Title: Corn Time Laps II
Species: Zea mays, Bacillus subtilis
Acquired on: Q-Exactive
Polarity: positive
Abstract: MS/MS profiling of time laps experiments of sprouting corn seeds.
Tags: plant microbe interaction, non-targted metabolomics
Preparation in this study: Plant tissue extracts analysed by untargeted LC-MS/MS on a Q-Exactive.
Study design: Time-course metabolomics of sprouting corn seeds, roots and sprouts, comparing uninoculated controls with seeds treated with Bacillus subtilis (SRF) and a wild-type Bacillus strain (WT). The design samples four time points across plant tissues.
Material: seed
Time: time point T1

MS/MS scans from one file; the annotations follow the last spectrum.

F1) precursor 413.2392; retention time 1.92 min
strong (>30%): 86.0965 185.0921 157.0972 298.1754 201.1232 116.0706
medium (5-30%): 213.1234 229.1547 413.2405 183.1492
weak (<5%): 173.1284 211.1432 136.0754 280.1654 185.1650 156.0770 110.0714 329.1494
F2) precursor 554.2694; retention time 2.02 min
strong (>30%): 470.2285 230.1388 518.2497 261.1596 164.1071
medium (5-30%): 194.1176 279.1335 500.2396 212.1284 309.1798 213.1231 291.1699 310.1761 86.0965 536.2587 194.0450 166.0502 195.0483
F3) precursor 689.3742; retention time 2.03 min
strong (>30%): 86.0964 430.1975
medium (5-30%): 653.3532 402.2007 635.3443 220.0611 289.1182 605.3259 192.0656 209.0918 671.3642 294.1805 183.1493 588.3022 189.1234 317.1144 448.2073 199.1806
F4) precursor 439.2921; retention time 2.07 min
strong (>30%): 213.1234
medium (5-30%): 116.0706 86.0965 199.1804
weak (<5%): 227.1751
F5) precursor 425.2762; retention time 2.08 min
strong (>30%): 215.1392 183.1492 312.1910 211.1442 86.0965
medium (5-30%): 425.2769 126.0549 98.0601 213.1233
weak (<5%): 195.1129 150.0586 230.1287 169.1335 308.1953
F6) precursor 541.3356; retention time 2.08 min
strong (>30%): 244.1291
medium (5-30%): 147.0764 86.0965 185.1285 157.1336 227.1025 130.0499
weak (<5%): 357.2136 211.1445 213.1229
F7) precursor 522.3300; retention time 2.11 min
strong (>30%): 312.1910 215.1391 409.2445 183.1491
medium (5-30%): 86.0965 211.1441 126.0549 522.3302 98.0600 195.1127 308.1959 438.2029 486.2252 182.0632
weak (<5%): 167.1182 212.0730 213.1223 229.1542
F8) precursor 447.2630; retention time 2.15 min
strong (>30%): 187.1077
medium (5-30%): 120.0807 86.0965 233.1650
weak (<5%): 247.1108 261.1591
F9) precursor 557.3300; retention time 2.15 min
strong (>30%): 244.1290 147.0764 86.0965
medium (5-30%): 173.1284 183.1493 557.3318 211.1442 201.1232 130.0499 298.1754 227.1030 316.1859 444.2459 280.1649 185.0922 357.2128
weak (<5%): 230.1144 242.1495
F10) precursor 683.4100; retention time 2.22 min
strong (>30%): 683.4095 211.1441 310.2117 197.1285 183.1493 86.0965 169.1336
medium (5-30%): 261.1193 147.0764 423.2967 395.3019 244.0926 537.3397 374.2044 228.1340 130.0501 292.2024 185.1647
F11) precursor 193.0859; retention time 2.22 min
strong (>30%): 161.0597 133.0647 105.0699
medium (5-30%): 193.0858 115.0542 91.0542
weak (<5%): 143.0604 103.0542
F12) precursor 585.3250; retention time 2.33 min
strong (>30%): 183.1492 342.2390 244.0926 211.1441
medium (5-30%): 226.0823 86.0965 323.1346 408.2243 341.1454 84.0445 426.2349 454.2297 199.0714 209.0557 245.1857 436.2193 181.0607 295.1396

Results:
F1 (413.2392): Likely formula C19H32N4O6 ([M+H]+, ion C19H33N4O6+). Class: Polypeptides.
Ranked candidates for C19H32N4O6 [M+H]+: CCC(C)C(NC(=O)C1CCCN1C(=O)C(N)CO)C(=O)N1CCCC1C(=O)O (in silico): 0.05; CC(C)CC(NC(=O)C1CCCN1C(=O)C(N)CO)C(=O)N1CCCC1C(=O)O (in silico): 0.04; CC(C)CC(NC(=O)C(CO)NC(=O)C1CCCN1)C(=O)N1CCCC1C(=O)O (in silico): 0.03; something else: 0.88
Assigned peaks: 413.2405: C19H33N4O6+ precursor; 298.1754: C14H24N3O4+; 229.1547: C11H21N2O3+; 213.1234: C10H17N2O3+; 211.1432: C11H19N2O2+; 201.1232: C9H17N2O3+; 185.0921: C8H13N2O3+; 183.1492: C10H19N2O+; 173.1284: C8H17N2O2+; 157.0972: C7H13N2O2+; 136.0754: C8H10NO+; 116.0706: C5H10NO2+; 86.0965: C5H12N+
F2 (554.2694): Likely formula C26H39N3O10 ([M+H]+, ion C26H40N3O10+). Class: Carboxylic acids and derivatives. (p = 0.91).
Ranked candidates for C26H39N3O10 [M+H]+: CC(C)CC(NCC(=O)C(O)C(O)C(O)CO)C(=O)N1CCCC1C(=O)NC(Cc1ccc(O)cc1)C(=O)O (in silico): 0.09; CCC(C)C(NCC(=O)C(O)C(O)C(O)CO)C(=O)N1CCCC1C(=O)NC(Cc1ccc(O)cc1)C(=O)O (in silico): 0.05; something else: 0.86
Assigned peaks: 536.2587: C26H38N3O9+; 518.2497: C26H36N3O8+; 500.2396: C26H34N3O7+; 470.2285: C25H32N3O6+; 310.1761: C15H24N3O4+; 309.1798: C16H25N2O4+; 291.1699: C16H23N2O3+; 279.1335: C14H19N2O4+; 261.1596: C15H21N2O2+; 230.1388: C11H20NO4+; 213.1231: C10H17N2O3+; 212.1284: C11H18NO3+; 194.1176: C11H16NO2+; 194.0450: C9H8NO4+; 166.0502: C8H8NO3+; 164.1071: C10H14NO+; 86.0965: C5H12N+
F3 (689.3742): Ion C41H51F2N2O5+; neutral C41H50F2N2O5, RDBE 17; structure open.
Assigned peaks: 671.3642: C41H49F2N2O4+; 653.3532: C41H47F2N2O3+; 635.3443: C41H45F2N2O2+; 448.2073: C28H28F2NO2+; 430.1975: C28H26F2NO+; 294.1805: C18H24F2O+•; 199.1806: C11H23N2O+; 189.1234: C8H17N2O3+; 183.1493: C10H19N2O+; 86.0964: C5H12N+
F4 (439.2921): Likely formula C22H38N4O5 ([M+H]+, ion C22H39N4O5+). Class: Polypeptides.
Ranked candidates for C22H38N4O5 [M+H]+: CCC(C)C(N)C(=O)NC(CC(C)C)C(=O)N1CCCC1C(=O)N1CCCC1C(=O)O: 0.06; CCC(C)C(NC(=O)C(N)CC(C)C)C(=O)N1CCCC1C(=O)N1CCCC1C(=O)O (in silico): 0.04; CCC(C)C(N)C(=O)NC(C(=O)N1CCCC1C(=O)N1CCCC1C(=O)O)C(C)CC (in silico): 0.03; CC(C)CC(N)C(=O)NC(CC(C)C)C(=O)N1CCCC1C(=O)N1CCCC1C(=O)O (in silico): 0.03; something else: 0.84
Assigned peaks: 213.1234: C10H17N2O3+; 199.1804: C11H23N2O+; 116.0706: C5H10NO2+; 86.0965: C5H12N+
F5 (425.2762): Likely formula C21H36N4O5 ([M+H]+, ion C21H37N4O5+). Class: Polypeptides. (p = 1.00).
Ranked candidates for C21H36N4O5 [M+H]+: CCC(C)C(N)C(=O)N1CCCC1C(=O)N1CCCC1C(=O)NC(C(=O)O)C(C)C (in silico): 0.12; CC(C)CC(N)C(=O)N1CCCC1C(=O)N1CCCC1C(=O)NC(C(=O)O)C(C)C (in silico): 0.08; something else: 0.80
Assigned peaks: 425.2769: C21H37N4O5+ precursor; 312.1910: C15H26N3O4+; 215.1392: C10H19N2O3+; 213.1233: C10H17N2O3+; 211.1442: C11H19N2O2+; 183.1492: C10H19N2O+; 126.0549: C6H8NO2+; 98.0601: C5H8NO+; 86.0965: C5H12N+
F6 (541.3356): Likely formula C25H44N6O7 ([M+H]+, ion C25H45N6O7+). Class: Polypeptides.
Assigned peaks: 244.1291: C10H18N3O4+; 185.1285: C9H17N2O2+; 157.1336: C8H17N2O+; 147.0764: C5H11N2O3+; 130.0499: C5H8NO3+; 86.0965: C5H12N+
F7 (522.3300): Likely formula C26H43N5O6 ([M+H]+, ion C26H44N5O6+). Class: Polypeptides.
Ranked candidates for C26H43N5O6 [M+H]+: CCC(C)C(N)C(=O)N1CCCC1C(=O)N1CCCC1C(=O)N1CCCC1C(=O)NC(C(=O)O)C(C)C (in silico): 0.08; CC(C)CC(N)C(=O)N1CCCC1C(=O)N1CCCC1C(=O)N1CCCC1C(=O)NC(C(=O)O)C(C)C (in silico): 0.08; something else: 0.84
Assigned peaks: 522.3302: C26H44N5O6+ precursor; 409.2445: C20H33N4O5+; 312.1910: C15H26N3O4+; 308.1959: C16H26N3O3+; 215.1391: C10H19N2O3+; 211.1441: C11H19N2O2+; 195.1127: C10H15N2O2+; 183.1491: C10H19N2O+; 167.1182: C9H15N2O+; 126.0549: C6H8NO2+; 98.0600: C5H8NO+; 86.0965: C5H12N+
F8 (447.2630): Likely formula C23H34N4O5 ([M+H]+, ion C23H35N4O5+). Class: Polypeptides. (p = 0.99).
Ranked candidates for C23H34N4O5 [M+H]+: CCC(C)C(NC(=O)C(N)Cc1ccccc1)C(=O)N1CCCC1C(=O)NC(C)C(=O)O (in silico): 0.07; CC(C)CC(NC(=O)C(N)Cc1ccccc1)C(=O)N1CCCC1C(=O)NC(C)C(=O)O (in silico): 0.04; something else: 0.89
Assigned peaks: 233.1650: C14H21N2O+; 187.1077: C8H15N2O3+; 120.0807: C8H10N+; 86.0965: C5H12N+
F9 (557.3300): Likely formula C25H44N6O8 ([M+H]+, ion C25H45N6O8+). Class: Polypeptides.
Assigned peaks: 557.3318: C25H45N6O8+ precursor; 444.2459: C19H34N5O7+; 357.2128: C16H29N4O5+; 316.1859: C14H26N3O5+; 298.1754: C14H24N3O4+; 280.1649: C14H22N3O3+; 244.1290: C10H18N3O4+; 242.1495: C11H20N3O3+; 230.1144: C9H16N3O4+; 211.1442: C11H19N2O2+; 201.1232: C9H17N2O3+; 185.0922: C8H13N2O3+; 183.1493: C10H19N2O+; 173.1284: C8H17N2O2+; 147.0764: C5H11N2O3+; 130.0499: C5H8NO3+; 86.0965: C5H12N+
F10 (683.4100): Likely formula C31H54N8O9 ([M+H]+, ion C31H55N8O9+). (p = 0.95).
Assigned peaks: 683.4095: C31H55N8O9+ precursor; 374.2044: C15H28N5O6+; 310.2117: C16H28N3O3+; 292.2024: C16H26N3O2+; 228.1340: C10H18N3O3+; 211.1441: C11H19N2O2+; 197.1285: C10H17N2O2+; 185.1647: C10H21N2O+; 183.1493: C10H19N2O+; 169.1336: C9H17N2O+; 147.0764: C5H11N2O3+; 130.0501: C5H8NO3+; 86.0965: C5H12N+
F11 (193.0859): Composition C11H13O3+; not identified further. Class: Phenols.
Assigned peaks: 193.0858: C11H13O3+ precursor; 161.0597: C10H9O2+; 133.0647: C9H9O+; 115.0542: C9H7+; 105.0699: C8H9+; 91.0542: C7H7+
F12 (585.3250): Likely formula C26H44N6O9 ([M+H]+, ion C26H45N6O9+). Class: Polypeptides. (p = 0.98).
Assigned peaks: 454.2297: C20H32N5O7+; 436.2193: C20H30N5O6+; 426.2349: C19H32N5O6+; 342.2390: C17H32N3O4+; 341.1454: C14H21N4O6+; 245.1857: C12H25N2O3+; 244.0926: C9H14N3O5+; 226.0823: C9H12N3O4+; 211.1441: C11H19N2O2+; 183.1492: C10H19N2O+; 181.0607: C8H9N2O3+; 86.0965: C5H12N+; 84.0445: C4H6NO+
